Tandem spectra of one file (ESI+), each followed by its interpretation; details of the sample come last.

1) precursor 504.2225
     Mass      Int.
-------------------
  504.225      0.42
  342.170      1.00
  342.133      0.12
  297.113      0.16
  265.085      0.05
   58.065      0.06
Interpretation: Ion formula C26H34NO9+; adduct and structure open. Observed at 1.9 min.
Fragment ions: 504.225 = C26H34NO9+ (precursor); 342.170 = C20H24NO4+ (loss of C6H10O5); 342.133 = C19H20NO5+ (loss of C7H14O4); 297.113 = C18H17O4+; 265.085 = C17H13O3+; 58.065 = C3H8N+

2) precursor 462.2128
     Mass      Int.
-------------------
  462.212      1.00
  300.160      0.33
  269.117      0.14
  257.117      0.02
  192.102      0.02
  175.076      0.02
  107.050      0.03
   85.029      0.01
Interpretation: C24H32NO8+; most likely C24H31NO8 as [M+H]+. No structure assigned. Likely class: Isoquinolines and derivatives. Observed at 3.0 min.
Fragment ions: 462.212 = C24H32NO8+ (precursor); 300.160 = C18H22NO3+ (loss of C6H10O5); 269.117 = C17H17O3+ (loss of C7H15NO5); 257.117 = C16H17O3+; 192.102 = C11H14NO2+; 175.076 = C11H11O2+; 107.050 = C7H7O+

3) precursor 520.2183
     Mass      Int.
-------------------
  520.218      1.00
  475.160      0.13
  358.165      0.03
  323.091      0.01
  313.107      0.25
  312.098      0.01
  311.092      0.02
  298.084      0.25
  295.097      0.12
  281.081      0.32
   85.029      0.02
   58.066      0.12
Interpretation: Ion formula C26H34NO10+; adduct and structure open. Observed at 3.2 min.
Fragment ions: 520.218 = C26H34NO10+ (precursor); 475.160 = C24H27O10+ (loss of C2H7N); 358.165 = C20H24NO5+ (loss of C6H10O5); 313.107 = C18H17O5+; 311.092 = C18H15O5+; 298.084 = C17H14O5+•; 295.097 = C18H15O4+; 281.081 = C17H13O4+; 85.029 = C4H5O2+; 58.066 = C3H8N+

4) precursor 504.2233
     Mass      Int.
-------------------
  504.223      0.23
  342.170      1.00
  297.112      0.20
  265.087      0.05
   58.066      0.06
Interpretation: Ion formula C26H34NO9+; adduct and structure open. Observed at 3.2 min.
Fragment ions: 504.223 = C26H34NO9+ (precursor); 342.170 = C20H24NO4+ (loss of C6H10O5); 297.112 = C18H17O4+; 265.087 = C17H13O3+; 58.066 = C3H8N+

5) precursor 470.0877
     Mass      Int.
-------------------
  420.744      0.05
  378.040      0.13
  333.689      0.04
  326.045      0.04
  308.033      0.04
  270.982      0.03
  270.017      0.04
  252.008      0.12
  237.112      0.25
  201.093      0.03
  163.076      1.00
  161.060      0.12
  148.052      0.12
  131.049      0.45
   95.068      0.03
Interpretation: Not annotated. Observed at 3.6 min.

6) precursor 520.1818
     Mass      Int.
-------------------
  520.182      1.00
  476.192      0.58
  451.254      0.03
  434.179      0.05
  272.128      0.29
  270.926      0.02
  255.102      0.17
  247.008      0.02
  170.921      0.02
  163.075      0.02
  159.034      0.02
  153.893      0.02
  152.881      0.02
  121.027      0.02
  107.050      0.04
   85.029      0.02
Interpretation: C25H30NO11+; most likely C25H29NO11 as [M+H]+. No structure assigned. Likely class: Isoquinolines and derivatives. Observed at 3.8 min.
Fragment ions: 520.182 = C25H30NO11+ (precursor); 476.192 = C24H30NO9+ (loss of CO2); 272.128 = C16H18NO3+; 255.102 = C16H15O3+; 163.075 = C10H11O2+; 107.050 = C7H7O+

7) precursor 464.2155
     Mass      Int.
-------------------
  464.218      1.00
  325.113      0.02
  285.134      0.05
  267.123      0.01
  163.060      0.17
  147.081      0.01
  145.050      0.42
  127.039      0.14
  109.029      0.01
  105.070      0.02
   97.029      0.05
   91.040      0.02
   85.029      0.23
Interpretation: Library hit: Phenethyl sophoroside; C20H30O11; [M+NH4]+; OCC1OC(OC2C(OCCc3ccccc3)OC(CO)C(O)C2O)C(O)C(O)C1O. Stereochemistry is not determined. Class: Organooxygen compounds. Observed at 3.9 min.
Fragment ions: 464.218 = C20H34NO11+ (precursor); 325.113 = C12H21O10+ (loss of C8H13NO); 285.134 = C14H21O6+ (loss of C6H13NO5); 163.060 = C6H11O5+; 147.081 = C10H11O+; 145.050 = C6H9O4+; 127.039 = C6H7O3+; 109.029 = C6H5O2+; 105.070 = C8H9+; 97.029 = C5H5O2+; 91.040 = C3H7O3+; 85.029 = C4H5O2+

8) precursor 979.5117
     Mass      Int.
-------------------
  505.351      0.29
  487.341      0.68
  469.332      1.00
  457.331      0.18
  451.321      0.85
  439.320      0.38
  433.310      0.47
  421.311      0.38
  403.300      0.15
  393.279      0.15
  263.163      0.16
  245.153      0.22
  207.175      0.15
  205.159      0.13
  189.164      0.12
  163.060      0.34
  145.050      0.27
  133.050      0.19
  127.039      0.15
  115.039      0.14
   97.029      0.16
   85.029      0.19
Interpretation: C47H79O21+; most likely C47H78O21 as [M+H]+. No structure assigned. Likely class: Prenol lipids. Observed at 4.0 min.
Fragment ions: 505.351 = C30H49O6+; 487.341 = C30H47O5+; 469.332 = C30H45O4+; 457.331 = C29H45O4+; 451.321 = C30H43O3+; 439.320 = C29H43O3+; 433.310 = C30H41O2+; 421.311 = C29H41O2+; 403.300 = C29H39O+; 393.279 = C27H37O2+; 263.163 = C16H23O3+; 245.153 = C16H21O2+; 207.175 = C14H23O+; 205.159 = C14H21O+; 163.060 = C6H11O5+; 145.050 = C6H9O4+; 133.050 = C5H9O4+; 127.039 = C6H7O3+; 115.039 = C5H7O3+; 97.029 = C5H5O2+; 85.029 = C4H5O2+

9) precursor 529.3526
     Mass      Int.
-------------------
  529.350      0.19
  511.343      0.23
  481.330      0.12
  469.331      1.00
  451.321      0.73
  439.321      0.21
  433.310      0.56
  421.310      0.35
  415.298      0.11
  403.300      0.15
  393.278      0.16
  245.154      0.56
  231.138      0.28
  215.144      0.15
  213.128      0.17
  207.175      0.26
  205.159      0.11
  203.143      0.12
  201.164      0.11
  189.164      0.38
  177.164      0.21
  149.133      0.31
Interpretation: Ion formula C32H49O6+; adduct and structure open. Observed at 4.0 min.
Fragment ions: 529.350 = C32H49O6+ (precursor); 511.343 = C32H47O5+ (loss of H2O); 481.330 = C31H45O4+ (loss of CH4O2); 469.331 = C30H45O4+ (loss of C2H4O2); 451.321 = C30H43O3+ (loss of C2H6O3); 439.321 = C29H43O3+ (loss of C3H6O3); 433.310 = C30H41O2+ (loss of C2H8O4); 421.310 = C29H41O2+ (loss of C3H8O4); 415.298 = C30H39O+ (loss of C2H10O5); 403.300 = C29H39O+ (loss of C3H10O5); 393.278 = C27H37O2+ (loss of C5H12O4); 245.154 = C16H21O2+; 231.138 = C15H19O2+; 215.144 = C15H19O+; 213.128 = C15H17O+; 207.175 = C14H23O+; 205.159 = C14H21O+; 203.143 = C14H19O+; 201.164 = C15H21+; 177.164 = C13H21+

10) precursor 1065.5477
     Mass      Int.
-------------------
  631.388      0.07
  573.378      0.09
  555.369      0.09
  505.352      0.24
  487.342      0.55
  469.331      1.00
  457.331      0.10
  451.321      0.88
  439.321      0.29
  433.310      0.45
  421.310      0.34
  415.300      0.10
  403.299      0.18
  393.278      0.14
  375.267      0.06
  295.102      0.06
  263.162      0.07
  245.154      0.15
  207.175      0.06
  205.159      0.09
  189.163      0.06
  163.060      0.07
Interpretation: C51H85O23+; most likely C51H84O23 as [M+H]+. No structure assigned. Likely class: Prenol lipids. Observed at 4.2 min.
Fragment ions: 505.352 = C30H49O6+; 487.342 = C30H47O5+; 469.331 = C30H45O4+; 457.331 = C29H45O4+; 451.321 = C30H43O3+; 439.321 = C29H43O3+; 433.310 = C30H41O2+; 421.310 = C29H41O2+; 415.300 = C30H39O+; 403.299 = C29H39O+; 393.278 = C27H37O2+; 375.267 = C27H35O+; 295.102 = C11H19O9+; 245.154 = C16H21O2+; 207.175 = C14H23O+; 205.159 = C14H21O+; 163.060 = C6H11O5+

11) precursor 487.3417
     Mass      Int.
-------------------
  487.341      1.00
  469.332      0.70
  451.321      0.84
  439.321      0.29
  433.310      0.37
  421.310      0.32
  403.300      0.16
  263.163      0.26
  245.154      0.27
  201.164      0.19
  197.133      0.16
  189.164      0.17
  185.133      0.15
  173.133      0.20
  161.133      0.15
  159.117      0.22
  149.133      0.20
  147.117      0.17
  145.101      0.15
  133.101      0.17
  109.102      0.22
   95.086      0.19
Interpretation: Ion formula C30H47O5+; adduct and structure open. Possibly an in-source product of scan 10. Observed at 4.2 min.
Fragment ions: 487.341 = C30H47O5+ (precursor); 469.332 = C30H45O4+ (loss of H2O); 451.321 = C30H43O3+ (loss of 2 H2O); 439.321 = C29H43O3+ (loss of CH4O2); 433.310 = C30H41O2+ (loss of 3 H2O); 421.310 = C29H41O2+ (loss of CH6O3); 403.300 = C29H39O+ (loss of CH8O4); 263.163 = C16H23O3+; 245.154 = C16H21O2+; 201.164 = C15H21+; 197.133 = C15H17+; 185.133 = C14H17+; 161.133 = C12H17+; 147.117 = C11H15+; 145.101 = C11H13+; 133.101 = C10H13+; 109.102 = C8H13+; 95.086 = C7H11+

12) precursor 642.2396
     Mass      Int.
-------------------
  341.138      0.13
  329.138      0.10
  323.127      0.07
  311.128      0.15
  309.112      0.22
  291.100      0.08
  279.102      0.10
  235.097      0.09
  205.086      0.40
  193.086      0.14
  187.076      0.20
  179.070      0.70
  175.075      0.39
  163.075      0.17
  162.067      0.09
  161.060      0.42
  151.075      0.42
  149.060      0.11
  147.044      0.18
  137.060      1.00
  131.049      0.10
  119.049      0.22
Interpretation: C29H40NO15+; most likely C29H36O15 as [M+NH4]+. No structure assigned. Observed at 4.3 min.
Fragment ions: 341.138 = C20H21O5+; 329.138 = C19H21O5+; 323.127 = C20H19O4+; 311.128 = C19H19O4+; 309.112 = C19H17O4+; 291.100 = C19H15O3+; 279.102 = C18H15O3+; 235.097 = C13H15O4+; 205.086 = C12H13O3+; 193.086 = C11H13O3+; 187.076 = C12H11O2+; 179.070 = C10H11O3+; 175.075 = C11H11O2+; 163.075 = C10H11O2+; 161.060 = C10H9O2+; 151.075 = C9H11O2+; 149.060 = C9H9O2+; 147.044 = C9H7O2+; 137.060 = C8H9O2+; 131.049 = C9H7O+; 119.049 = C8H7O+
Candidates for C29H36O15 [M+NH4]+, with the chance of each: 0.11 COc1cc(C(OC2OC(COC(=O)CC(=O)O)C(O)C(O)C2O)C(CO)Oc2ccc(C=CCO)cc2OC)ccc1O (in silico); 0.89 other

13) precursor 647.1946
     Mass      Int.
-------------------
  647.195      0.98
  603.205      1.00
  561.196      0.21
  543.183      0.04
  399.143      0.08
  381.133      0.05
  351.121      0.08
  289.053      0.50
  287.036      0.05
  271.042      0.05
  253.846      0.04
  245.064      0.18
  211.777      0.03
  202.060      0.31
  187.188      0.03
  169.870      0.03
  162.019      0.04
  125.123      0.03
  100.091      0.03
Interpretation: C29H36NaO15+; most likely C29H36O15 as [M+Na]+. No structure assigned. Observed at 4.3 min.
Fragment ions: 647.195 = C29H36NaO15+ (precursor); 603.205 = C28H36NaO13+ (loss of CO2); 289.053 = C9H14NaO9+; 287.036 = C9H12NaO9+; 271.042 = C9H12NaO8+; 245.064 = C8H14NaO7+; 202.060 = C10H11NaO3+•
Candidates for C29H36O15 [M+Na]+, with the chance of each: 0.17 COc1cc(C(OC2OC(COC(=O)CC(=O)O)C(O)C(O)C2O)C(CO)Oc2ccc(C=CCO)cc2OC)ccc1O (in silico); 0.83 other

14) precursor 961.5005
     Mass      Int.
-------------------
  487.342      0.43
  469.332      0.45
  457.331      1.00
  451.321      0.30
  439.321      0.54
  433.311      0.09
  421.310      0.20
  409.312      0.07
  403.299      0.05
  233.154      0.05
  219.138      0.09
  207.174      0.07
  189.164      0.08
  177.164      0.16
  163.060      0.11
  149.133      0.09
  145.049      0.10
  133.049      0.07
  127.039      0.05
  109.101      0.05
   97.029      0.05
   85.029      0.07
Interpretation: C47H77O20+; most likely C47H76O20 as [M+H]+. No structure assigned. Observed at 4.3 min.
Fragment ions: 487.342 = C30H47O5+; 469.332 = C30H45O4+; 457.331 = C29H45O4+; 451.321 = C30H43O3+; 439.321 = C29H43O3+; 433.311 = C30H41O2+; 421.310 = C29H41O2+; 409.312 = C28H41O2+; 403.299 = C29H39O+; 233.154 = C15H21O2+; 219.138 = C14H19O2+; 207.174 = C14H23O+; 177.164 = C13H21+; 163.060 = C6H11O5+; 145.049 = C6H9O4+; 133.049 = C5H9O4+; 127.039 = C6H7O3+; 109.101 = C8H13+; 97.029 = C5H5O2+; 85.029 = C4H5O2+

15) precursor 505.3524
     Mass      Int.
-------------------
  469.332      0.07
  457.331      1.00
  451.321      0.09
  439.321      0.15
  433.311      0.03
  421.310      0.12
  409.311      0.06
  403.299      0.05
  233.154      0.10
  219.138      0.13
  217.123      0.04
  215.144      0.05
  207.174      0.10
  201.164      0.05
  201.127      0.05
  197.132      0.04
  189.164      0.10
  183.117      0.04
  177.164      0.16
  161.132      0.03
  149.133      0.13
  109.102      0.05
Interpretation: Ion formula C30H49O6+; adduct and structure open. Observed at 4.3 min.
Fragment ions: 469.332 = C30H45O4+ (loss of 2 H2O); 457.331 = C29H45O4+ (loss of CH4O2); 451.321 = C30H43O3+ (loss of 3 H2O); 439.321 = C29H43O3+ (loss of CH6O3); 421.310 = C29H41O2+ (loss of CH8O4); 409.311 = C28H41O2+ (loss of C2H8O4); 403.299 = C29H39O+ (loss of CH10O5); 233.154 = C15H21O2+; 219.138 = C14H19O2+; 215.144 = C15H19O+; 207.174 = C14H23O+; 201.164 = C15H21+; 201.127 = C14H17O+; 177.164 = C13H21+; 109.102 = C8H13+

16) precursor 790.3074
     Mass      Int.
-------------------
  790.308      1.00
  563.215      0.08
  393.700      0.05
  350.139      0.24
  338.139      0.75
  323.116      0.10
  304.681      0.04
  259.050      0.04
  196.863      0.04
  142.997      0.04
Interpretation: Unknown. Observed at 4.4 min.

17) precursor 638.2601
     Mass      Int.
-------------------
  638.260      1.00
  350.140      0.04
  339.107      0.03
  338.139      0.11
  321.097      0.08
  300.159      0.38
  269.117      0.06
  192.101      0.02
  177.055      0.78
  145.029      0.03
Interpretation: C34H40NO11+; most likely C34H39NO11 as [M+H]+. No structure assigned. Observed at 4.4 min.
Fragment ions: 638.260 = C34H40NO11+ (precursor); 350.140 = C21H20NO4+; 338.139 = C20H20NO4+; 321.097 = C16H17O7+; 300.159 = C18H22NO3+; 269.117 = C17H17O3+; 177.055 = C10H9O3+

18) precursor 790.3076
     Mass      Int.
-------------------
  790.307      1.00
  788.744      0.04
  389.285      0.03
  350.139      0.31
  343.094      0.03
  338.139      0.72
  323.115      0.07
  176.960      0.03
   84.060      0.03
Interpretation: No confident match or formula. Observed at 4.4 min.

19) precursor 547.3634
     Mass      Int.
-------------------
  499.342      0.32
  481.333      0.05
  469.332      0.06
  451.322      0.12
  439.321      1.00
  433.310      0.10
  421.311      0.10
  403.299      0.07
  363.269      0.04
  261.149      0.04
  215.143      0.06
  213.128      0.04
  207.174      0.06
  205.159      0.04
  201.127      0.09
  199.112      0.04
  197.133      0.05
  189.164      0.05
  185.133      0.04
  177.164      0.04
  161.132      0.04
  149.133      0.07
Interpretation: C32H51O7+; most likely C32H50O7 as [M+H]+. No structure assigned. Likely class: Prenol lipids. Observed at 4.4 min.
Fragment ions: 499.342 = C31H47O5+ (loss of CH4O2); 481.333 = C31H45O4+ (loss of CH6O3); 469.332 = C30H45O4+ (loss of C2H6O3); 451.322 = C30H43O3+ (loss of C2H8O4); 439.321 = C29H43O3+ (loss of C3H8O4); 433.310 = C30H41O2+ (loss of C2H10O5); 421.311 = C29H41O2+ (loss of C3H10O5); 403.299 = C29H39O+ (loss of C3H12O6); 261.149 = C16H21O3+; 215.143 = C15H19O+; 207.174 = C14H23O+; 201.127 = C14H17O+; 197.133 = C15H17+; 177.164 = C13H21+

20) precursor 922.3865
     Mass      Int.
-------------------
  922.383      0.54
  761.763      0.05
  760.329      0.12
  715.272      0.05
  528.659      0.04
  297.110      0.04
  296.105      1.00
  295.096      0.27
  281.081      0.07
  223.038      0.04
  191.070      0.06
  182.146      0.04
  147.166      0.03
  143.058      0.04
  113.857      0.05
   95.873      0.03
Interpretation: Not annotated. Observed at 4.5 min.

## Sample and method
Sample origin: Jeffersonia diphylla
Mass spectrometer: Orbitrap Fusion
Setting: botanical garden, adult live plants
Material: stem
Title: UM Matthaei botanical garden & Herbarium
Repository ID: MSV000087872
